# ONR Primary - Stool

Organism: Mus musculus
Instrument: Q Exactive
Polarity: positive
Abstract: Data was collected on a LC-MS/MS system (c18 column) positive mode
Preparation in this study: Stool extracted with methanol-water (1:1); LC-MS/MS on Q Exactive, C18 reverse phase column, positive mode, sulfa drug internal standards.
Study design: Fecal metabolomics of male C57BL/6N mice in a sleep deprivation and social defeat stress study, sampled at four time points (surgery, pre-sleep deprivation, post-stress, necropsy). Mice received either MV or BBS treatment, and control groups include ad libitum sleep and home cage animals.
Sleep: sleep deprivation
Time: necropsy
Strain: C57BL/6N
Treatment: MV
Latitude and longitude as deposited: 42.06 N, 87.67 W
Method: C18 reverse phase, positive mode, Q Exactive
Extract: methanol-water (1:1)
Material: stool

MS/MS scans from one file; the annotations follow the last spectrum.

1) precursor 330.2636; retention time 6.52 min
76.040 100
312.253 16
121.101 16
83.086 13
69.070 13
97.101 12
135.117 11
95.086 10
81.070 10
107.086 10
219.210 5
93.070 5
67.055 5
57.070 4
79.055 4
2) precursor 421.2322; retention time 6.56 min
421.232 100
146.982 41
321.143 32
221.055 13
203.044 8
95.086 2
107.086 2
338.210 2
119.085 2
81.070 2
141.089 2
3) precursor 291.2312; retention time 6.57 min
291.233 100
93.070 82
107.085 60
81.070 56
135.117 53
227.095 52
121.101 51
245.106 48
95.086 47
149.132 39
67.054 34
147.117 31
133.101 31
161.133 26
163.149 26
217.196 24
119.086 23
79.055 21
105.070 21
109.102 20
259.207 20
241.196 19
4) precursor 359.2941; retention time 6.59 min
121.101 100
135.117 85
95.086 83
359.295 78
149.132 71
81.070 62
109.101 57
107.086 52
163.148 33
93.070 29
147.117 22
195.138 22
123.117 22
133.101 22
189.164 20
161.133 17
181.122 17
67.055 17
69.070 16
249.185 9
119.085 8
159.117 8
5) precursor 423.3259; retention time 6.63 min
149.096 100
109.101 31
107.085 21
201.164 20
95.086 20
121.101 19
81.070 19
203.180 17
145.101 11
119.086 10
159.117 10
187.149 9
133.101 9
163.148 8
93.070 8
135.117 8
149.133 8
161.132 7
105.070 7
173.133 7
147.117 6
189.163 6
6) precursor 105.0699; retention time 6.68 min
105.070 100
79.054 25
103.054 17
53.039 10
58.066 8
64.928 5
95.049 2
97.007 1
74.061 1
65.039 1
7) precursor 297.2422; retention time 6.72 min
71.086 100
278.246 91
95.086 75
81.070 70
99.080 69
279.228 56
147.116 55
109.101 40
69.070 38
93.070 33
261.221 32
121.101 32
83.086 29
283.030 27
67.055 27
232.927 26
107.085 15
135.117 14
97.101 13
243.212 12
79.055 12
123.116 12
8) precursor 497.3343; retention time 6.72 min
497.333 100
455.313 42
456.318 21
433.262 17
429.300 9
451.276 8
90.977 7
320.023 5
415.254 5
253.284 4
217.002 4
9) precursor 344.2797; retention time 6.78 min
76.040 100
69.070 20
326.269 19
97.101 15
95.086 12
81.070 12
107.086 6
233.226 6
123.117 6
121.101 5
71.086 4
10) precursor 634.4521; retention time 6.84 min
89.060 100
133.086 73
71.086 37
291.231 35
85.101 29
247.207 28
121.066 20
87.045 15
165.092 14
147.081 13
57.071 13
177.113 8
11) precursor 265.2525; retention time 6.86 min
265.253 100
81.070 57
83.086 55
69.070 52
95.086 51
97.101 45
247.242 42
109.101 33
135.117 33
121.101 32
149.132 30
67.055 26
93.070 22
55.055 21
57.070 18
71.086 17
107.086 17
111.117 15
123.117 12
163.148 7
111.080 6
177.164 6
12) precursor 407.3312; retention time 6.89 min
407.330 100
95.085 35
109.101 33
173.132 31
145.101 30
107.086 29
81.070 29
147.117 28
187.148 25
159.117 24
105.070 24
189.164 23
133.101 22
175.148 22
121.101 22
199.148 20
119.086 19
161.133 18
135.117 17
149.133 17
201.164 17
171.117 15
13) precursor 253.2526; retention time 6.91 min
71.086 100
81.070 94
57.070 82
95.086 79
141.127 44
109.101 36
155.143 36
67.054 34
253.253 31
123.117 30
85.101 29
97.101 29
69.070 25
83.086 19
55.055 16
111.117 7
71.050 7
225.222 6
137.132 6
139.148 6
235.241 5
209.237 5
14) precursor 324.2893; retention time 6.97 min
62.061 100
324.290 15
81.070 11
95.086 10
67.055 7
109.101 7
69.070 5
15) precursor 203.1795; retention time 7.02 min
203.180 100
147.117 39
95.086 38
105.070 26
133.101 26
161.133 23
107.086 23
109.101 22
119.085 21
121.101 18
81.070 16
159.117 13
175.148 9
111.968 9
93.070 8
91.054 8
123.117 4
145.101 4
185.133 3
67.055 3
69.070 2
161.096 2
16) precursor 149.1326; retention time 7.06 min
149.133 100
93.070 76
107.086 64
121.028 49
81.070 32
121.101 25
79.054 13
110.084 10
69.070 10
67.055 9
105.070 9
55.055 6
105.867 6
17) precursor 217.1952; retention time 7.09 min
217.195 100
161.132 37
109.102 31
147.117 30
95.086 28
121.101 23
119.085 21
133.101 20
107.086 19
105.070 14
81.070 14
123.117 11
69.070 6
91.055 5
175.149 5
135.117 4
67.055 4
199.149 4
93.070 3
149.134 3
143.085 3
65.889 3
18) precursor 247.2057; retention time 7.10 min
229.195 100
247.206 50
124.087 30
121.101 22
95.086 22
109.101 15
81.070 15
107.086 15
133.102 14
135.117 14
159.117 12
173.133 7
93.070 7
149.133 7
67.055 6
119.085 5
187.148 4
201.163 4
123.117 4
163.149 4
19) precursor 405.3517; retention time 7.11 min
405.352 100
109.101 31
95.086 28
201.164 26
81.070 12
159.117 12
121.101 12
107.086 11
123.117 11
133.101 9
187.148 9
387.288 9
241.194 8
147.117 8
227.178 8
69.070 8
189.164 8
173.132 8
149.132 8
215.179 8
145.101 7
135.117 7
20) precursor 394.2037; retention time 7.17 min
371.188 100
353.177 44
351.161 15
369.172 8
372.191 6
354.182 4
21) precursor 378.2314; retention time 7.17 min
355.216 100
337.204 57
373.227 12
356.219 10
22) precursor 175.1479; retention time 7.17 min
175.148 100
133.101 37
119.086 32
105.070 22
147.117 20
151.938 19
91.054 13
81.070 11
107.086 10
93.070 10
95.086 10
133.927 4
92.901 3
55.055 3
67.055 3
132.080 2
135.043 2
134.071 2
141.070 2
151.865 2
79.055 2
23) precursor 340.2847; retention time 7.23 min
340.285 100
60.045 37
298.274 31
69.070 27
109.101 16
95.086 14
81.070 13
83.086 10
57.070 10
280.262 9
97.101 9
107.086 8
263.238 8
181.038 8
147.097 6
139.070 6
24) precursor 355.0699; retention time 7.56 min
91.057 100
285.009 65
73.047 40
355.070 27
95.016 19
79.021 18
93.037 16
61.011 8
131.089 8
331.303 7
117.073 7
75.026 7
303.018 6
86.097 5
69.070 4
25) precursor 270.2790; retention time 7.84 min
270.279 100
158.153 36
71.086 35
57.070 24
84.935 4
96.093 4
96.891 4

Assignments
1 (330.2636): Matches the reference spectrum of 3-hydroxyhexadecanoyl glycine. Formula C18H35NO4, ion [M+H]+, structure C(CCCCCCC)CCCCCC(O)CC(=O)NCC(=O)O. Chain, branch and double-bond positions are not determined. Belongs to Organic acids and derivatives / Carboxylic acids and derivatives.
Fragment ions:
  57.070 C4H9+
  67.055 C5H7+
  69.070 C5H9+
  76.040 C2H6NO2+
  79.055 C6H7+
  81.070 C6H9+
  83.086 C6H11+
  93.070 C7H9+
  95.086 C7H11+
  97.101 C7H13+
  107.086 C8H11+
  121.101 C9H13+
  135.117 C10H15+ (C8H21NO4 lost)
  219.210 C16H27+ (C2H9NO4 lost)
  312.253 C18H34NO3+ (H2O lost)
2 (421.2322): Ion C18H39NaO7P+, likely [M+Na]+ of C18H39O7P; structure open. Likely class: Organic phosphoric acids and derivatives.
Fragment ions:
  81.070 C6H9+
  95.086 C7H11+
  107.086 C8H11+
  119.085 C9H11+
  141.089 C6H14NaO2+
  146.982 C2H5NaO4P+
  203.044 C6H13NaO4P+
  221.055 C6H15NaO5P+
  321.143 C12H27NaO6P+ (C6H12O lost)
  421.232 C18H39NaO7P+ (precursor)
Structure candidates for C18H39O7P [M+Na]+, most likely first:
  Tri(butoxyethyl)phosphate, CCCCOCCOP(=O)(OCCOCCCC)OCCOCCCC, p=0.17
  something else, p=0.83
3 (291.2312): Ion formula C19H31O2+; adduct and structure open. Likely class: Fatty Acyls.
Fragment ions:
  67.054 C5H7+
  79.055 C6H7+
  81.070 C6H9+
  93.070 C7H9+ (C12H22O2 lost)
  95.086 C7H11+ (C12H20O2 lost)
  105.070 C8H9+ (C11H22O2 lost)
  107.085 C8H11+ (C11H20O2 lost)
  109.102 C8H13+ (C11H18O2 lost)
  119.086 C9H11+ (C10H20O2 lost)
  121.101 C9H13+ (C10H18O2 lost)
  133.101 C10H13+ (C9H18O2 lost)
  135.117 C10H15+ (C9H16O2 lost)
  147.117 C11H15+ (C8H16O2 lost)
  149.132 C11H17+ (C8H14O2 lost)
  161.133 C12H17+ (C7H14O2 lost)
  163.149 C12H19+ (C7H12O2 lost)
  217.196 C16H25+ (C3H6O2 lost)
  259.207 C18H27O+ (CH4O lost)
  291.233 C19H31O2+ (precursor)
4 (359.2941): Neutral formula C24H40O3 ([M+H-H2O]+); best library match Lithocholic acid, SMILES CC(CCC(=O)O)C1CCC2C3CCC4CC(O)CCC4(C)C3CCC12C. Compound class: Lipids and lipid-like molecules > Steroids and steroid derivatives.
Fragment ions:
  67.055 C5H7+
  69.070 C5H9+
  81.070 C6H9+
  93.070 C7H9+
  95.086 C7H11+
  107.086 C8H11+
  109.101 C8H13+
  119.085 C9H11+
  121.101 C9H13+
  123.117 C9H15+
  133.101 C10H13+
  135.117 C10H15+
  147.117 C11H15+
  149.132 C11H17+
  159.117 C12H15+
  161.133 C12H17+ (C12H22O2 lost)
  163.148 C12H19+ (C12H20O2 lost)
  181.122 C11H17O2+ (C13H22 lost)
  189.164 C14H21+ (C10H18O2 lost)
  195.138 C12H19O2+ (C12H20 lost)
  249.185 C16H25O2+ (C8H14 lost)
  359.295 C24H39O2+ (precursor)
5 (423.3259): Tentative composition C29H43O2+.
Fragment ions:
  81.070 C6H9+
  93.070 C7H9+
  95.086 C7H11+
  105.070 C8H9+
  107.085 C8H11+
  109.101 C8H13+
  119.086 C9H11+
  121.101 C9H13+
  133.101 C10H13+
  135.117 C10H15+
  145.101 C11H13+
  147.117 C11H15+
  149.096 C10H13O+
  149.133 C11H17+
  159.117 C12H15+
  161.132 C12H17+
  163.148 C12H19+
  173.133 C13H17+
  187.149 C14H19+
  189.163 C14H21+
  201.164 C15H21+
  203.180 C15H23+
6 (105.0699): Ion formula C8H9+; adduct and structure open.
Fragment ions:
  53.039 C4H5+ (C4H4 lost)
  65.039 C5H5+ (C3H4 lost)
  79.054 C6H7+ (C2H2 lost)
  105.070 C8H9+ (precursor)
7 (297.2422): Ion formula C18H33O3+; adduct and structure open.
Fragment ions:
  67.055 C5H7+
  69.070 C5H9+
  71.086 C5H11+
  79.055 C6H7+
  81.070 C6H9+
  83.086 C6H11+
  93.070 C7H9+
  95.086 C7H11+
  97.101 C7H13+
  99.080 C6H11O+ (C12H22O2 lost)
  107.085 C8H11+ (C10H22O3 lost)
  109.101 C8H13+ (C10H20O3 lost)
  121.101 C9H13+ (C9H20O3 lost)
  123.116 C9H15+ (C9H18O3 lost)
  135.117 C10H15+ (C8H18O3 lost)
  147.116 C11H15+ (C7H18O3 lost)
  243.212 C18H27+ (3 H2O lost)
  261.221 C18H29O+ (2 H2O lost)
8 (497.3343): No annotation.
9 (344.2797): Ion formula C19H38NO4+; adduct and structure open. Likely class: Carboxylic acids and derivatives.
Fragment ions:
  69.070 C5H9+
  71.086 C5H11+
  76.040 C2H6NO2+
  81.070 C6H9+
  95.086 C7H11+
  97.101 C7H13+
  107.086 C8H11+
  121.101 C9H13+
  123.117 C9H15+
  233.226 C17H29+ (C2H9NO4 lost)
  326.269 C19H36NO3+ (H2O lost)
10 (634.4521): Nonoxynol-9, C33H60O10, [M+NH4]+, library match (level 2). SMILES CCCCCCCCCc1ccc(OCCOCCOCCOCCOCCOCCOCCOCCOCCO)cc1. Belongs to Benzenoids > Phenol ethers.
Fragment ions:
  57.071 C4H9+
  71.086 C5H11+
  85.101 C6H13+
  87.045 C4H7O2+
  89.060 C4H9O2+
  121.066 C8H9O+
  133.086 C6H13O3+
  147.081 C10H11O+
  247.207 C17H27O+
  291.231 C19H31O2+
11 (265.2525): FA 18:1, C18H34O2, [M+H-H2O]+ (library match). Class: fatty acid.
Fragment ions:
  55.055 C4H7+
  57.070 C4H9+
  67.055 C5H7+ (C13H26O lost)
  69.070 C5H9+ (C13H24O lost)
  71.086 C5H11+ (C13H22O lost)
  81.070 C6H9+ (C12H24O lost)
  83.086 C6H11+ (C12H22O lost)
  93.070 C7H9+ (C11H24O lost)
  95.086 C7H11+ (C11H22O lost)
  97.101 C7H13+ (C11H20O lost)
  107.086 C8H11+ (C10H22O lost)
  109.101 C8H13+ (C10H20O lost)
  111.080 C7H11O+ (C11H22 lost)
  111.117 C8H15+ (C10H18O lost)
  121.101 C9H13+ (C9H20O lost)
  123.117 C9H15+ (C9H18O lost)
  135.117 C10H15+ (C8H18O lost)
  149.132 C11H17+ (C7H16O lost)
  163.148 C12H19+ (C6H14O lost)
  177.164 C13H21+ (C5H12O lost)
  247.242 C18H31+ (H2O lost)
  265.253 C18H33O+ (precursor)
12 (407.3312): Ion formula C29H43O+; adduct and structure open.
Fragment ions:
  81.070 C6H9+
  95.085 C7H11+
  105.070 C8H9+
  107.086 C8H11+
  109.101 C8H13+
  119.086 C9H11+
  121.101 C9H13+
  133.101 C10H13+
  135.117 C10H15+
  145.101 C11H13+
  147.117 C11H15+
  149.133 C11H17+
  159.117 C12H15+
  161.133 C12H17+
  171.117 C13H15+
  173.132 C13H17+
  175.148 C13H19+
  187.148 C14H19+
  189.164 C14H21+
  199.148 C15H19+
  201.164 C15H21+
  407.330 C29H43O+ (precursor)
13 (253.2526): Ion formula C17H33O+; adduct and structure open. Likely class: Fatty Acyls.
Fragment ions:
  55.055 C4H7+ (C13H26O lost)
  57.070 C4H9+ (C13H24O lost)
  67.054 C5H7+ (C12H26O lost)
  69.070 C5H9+ (C12H24O lost)
  71.050 C4H7O+ (C13H26 lost)
  71.086 C5H11+ (C12H22O lost)
  81.070 C6H9+ (C11H24O lost)
  83.086 C6H11+ (C11H22O lost)
  85.101 C6H13+ (C11H20O lost)
  95.086 C7H11+ (C10H22O lost)
  97.101 C7H13+ (C10H20O lost)
  109.101 C8H13+ (C9H20O lost)
  111.117 C8H15+ (C9H18O lost)
  123.117 C9H15+ (C8H18O lost)
  137.132 C10H17+ (C7H16O lost)
  139.148 C10H19+ (C7H14O lost)
  141.127 C9H17O+ (C8H16 lost)
  155.143 C10H19O+ (C7H14 lost)
  253.253 C17H33O+ (precursor)
14 (324.2893): Lipid NAE 18:2 (C20H37NO2, [M+H]+); chains and positions are not fixed.
Fragment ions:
  62.061 C2H8NO+
  67.055 C5H7+
  69.070 C5H9+
  81.070 C6H9+
  95.086 C7H11+
  109.101 C8H13+
  324.290 C20H38NO2+ (precursor)
15 (203.1795): Ion formula C15H23+; adduct and structure open.
Fragment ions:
  67.055 C5H7+ (C10H16 lost)
  69.070 C5H9+ (C10H14 lost)
  81.070 C6H9+ (C9H14 lost)
  91.054 C7H7+ (C8H16 lost)
  93.070 C7H9+ (C8H14 lost)
  95.086 C7H11+ (C8H12 lost)
  105.070 C8H9+ (C7H14 lost)
  107.086 C8H11+ (C7H12 lost)
  109.101 C8H13+ (C7H10 lost)
  119.085 C9H11+ (C6H12 lost)
  121.101 C9H13+ (C6H10 lost)
  123.117 C9H15+ (C6H8 lost)
  133.101 C10H13+ (C5H10 lost)
  145.101 C11H13+ (C4H10 lost)
  147.117 C11H15+ (C4H8 lost)
  159.117 C12H15+ (C3H8 lost)
  161.133 C12H17+ (C3H6 lost)
  175.148 C13H19+ (C2H4 lost)
  203.180 C15H23+ (precursor)
16 (149.1326): Ion formula C11H17+; adduct and structure open.
Fragment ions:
  55.055 C4H7+ (C7H10 lost)
  67.055 C5H7+ (C6H10 lost)
  69.070 C5H9+ (C6H8 lost)
  79.054 C6H7+ (C5H10 lost)
  81.070 C6H9+ (C5H8 lost)
  93.070 C7H9+ (C4H8 lost)
  105.070 C8H9+ (C3H8 lost)
  107.086 C8H11+ (C3H6 lost)
  121.101 C9H13+ (C2H4 lost)
  149.133 C11H17+ (precursor)
17 (217.1952): Ion formula C16H25+; adduct and structure open.
Fragment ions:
  67.055 C5H7+ (C11H18 lost)
  69.070 C5H9+ (C11H16 lost)
  81.070 C6H9+ (C10H16 lost)
  91.055 C7H7+ (C9H18 lost)
  93.070 C7H9+ (C9H16 lost)
  95.086 C7H11+ (C9H14 lost)
  105.070 C8H9+ (C8H16 lost)
  107.086 C8H11+ (C8H14 lost)
  109.102 C8H13+ (C8H12 lost)
  119.085 C9H11+ (C7H14 lost)
  121.101 C9H13+ (C7H12 lost)
  123.117 C9H15+ (C7H10 lost)
  133.101 C10H13+ (C6H12 lost)
  135.117 C10H15+ (C6H10 lost)
  147.117 C11H15+ (C5H10 lost)
  161.132 C12H17+ (C4H8 lost)
  175.149 C13H19+ (C3H6 lost)
  217.195 C16H25+ (precursor)
18 (247.2057): Ion formula C17H27O+; adduct and structure open.
Fragment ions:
  67.055 C5H7+ (C12H20O lost)
  81.070 C6H9+ (C11H18O lost)
  93.070 C7H9+ (C10H18O lost)
  95.086 C7H11+ (C10H16O lost)
  107.086 C8H11+ (C9H16O lost)
  109.101 C8H13+ (C9H14O lost)
  119.085 C9H11+ (C8H16O lost)
  121.101 C9H13+ (C8H14O lost)
  123.117 C9H15+ (C8H12O lost)
  133.102 C10H13+ (C7H14O lost)
  135.117 C10H15+ (C7H12O lost)
  149.133 C11H17+ (C6H10O lost)
  159.117 C12H15+ (C5H12O lost)
  163.149 C12H19+ (C5H8O lost)
  173.133 C13H17+ (C4H10O lost)
  187.148 C14H19+ (C3H8O lost)
  201.163 C15H21+ (C2H6O lost)
  229.195 C17H25+ (H2O lost)
  247.206 C17H27O+ (precursor)
Structure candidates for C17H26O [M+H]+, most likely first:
  CC(=O)CC1(C)C2CC3(CC=C2C)C(C)CCC13, p=0.13
  CCC=CCC=CCC=CCC=CCCC(C)=O (in silico), p=0.03
  something else, p=0.84
19 (405.3517): Ion formula C30H45+; adduct and structure open.
Fragment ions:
  69.070 C5H9+
  81.070 C6H9+
  95.086 C7H11+
  107.086 C8H11+
  109.101 C8H13+
  121.101 C9H13+
  123.117 C9H15+
  133.101 C10H13+
  135.117 C10H15+
  145.101 C11H13+
  147.117 C11H15+
  149.132 C11H17+
  159.117 C12H15+
  173.132 C13H17+
  187.148 C14H19+
  189.164 C14H21+
  201.164 C15H21+
  215.179 C16H23+ (C14H22 lost)
  241.194 C18H25+ (C12H20 lost)
  405.352 C30H45+ (precursor)
20 (394.2037): No confident match or formula.
21 (378.2314): Unknown.
22 (175.1479): Ion formula C13H19+; adduct and structure open.
Fragment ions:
  55.055 C4H7+ (C9H12 lost)
  67.055 C5H7+ (C8H12 lost)
  79.055 C6H7+ (C7H12 lost)
  81.070 C6H9+ (C7H10 lost)
  91.054 C7H7+ (C6H12 lost)
  93.070 C7H9+ (C6H10 lost)
  95.086 C7H11+ (C6H8 lost)
  105.070 C8H9+ (C5H10 lost)
  107.086 C8H11+ (C5H8 lost)
  119.086 C9H11+ (C4H8 lost)
  133.101 C10H13+ (C3H6 lost)
  147.117 C11H15+ (C2H4 lost)
  175.148 C13H19+ (precursor)
23 (340.2847): Ion formula C20H38NO3+; adduct and structure open.
Fragment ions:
  57.070 C4H9+
  60.045 C2H6NO+
  69.070 C5H9+
  81.070 C6H9+
  83.086 C6H11+
  95.086 C7H11+
  97.101 C7H13+
  107.086 C8H11+
  109.101 C8H13+
  280.262 C18H34NO+ (C2H4O2 lost)
  298.274 C18H36NO2+ (C2H2O lost)
  340.285 C20H38NO3+ (precursor)
24 (355.0699): Unknown.
25 (270.2790): Ion C17H36NO+, likely [M+H]+ of C17H35NO; structure open.
Fragment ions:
  57.070 C4H9+
  71.086 C5H11+ (C12H25NO lost)
  158.153 C9H20NO+ (C8H16 lost)
  270.279 C17H36NO+ (precursor)
Structure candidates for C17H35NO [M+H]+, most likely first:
  N,N-bis(2-ethylhexyl)formamide, CCCCC(CC)CN(C=O)CC(CC)CCCC, p=0.28
  N,N-dioctylformamide, CCCCCCCCN(C=O)CCCCCCCC, p=0.06
  N-octylnonanamide, CCCCCCCCNC(=O)CCCCCCCC, p=0.04
  something else, p=0.62
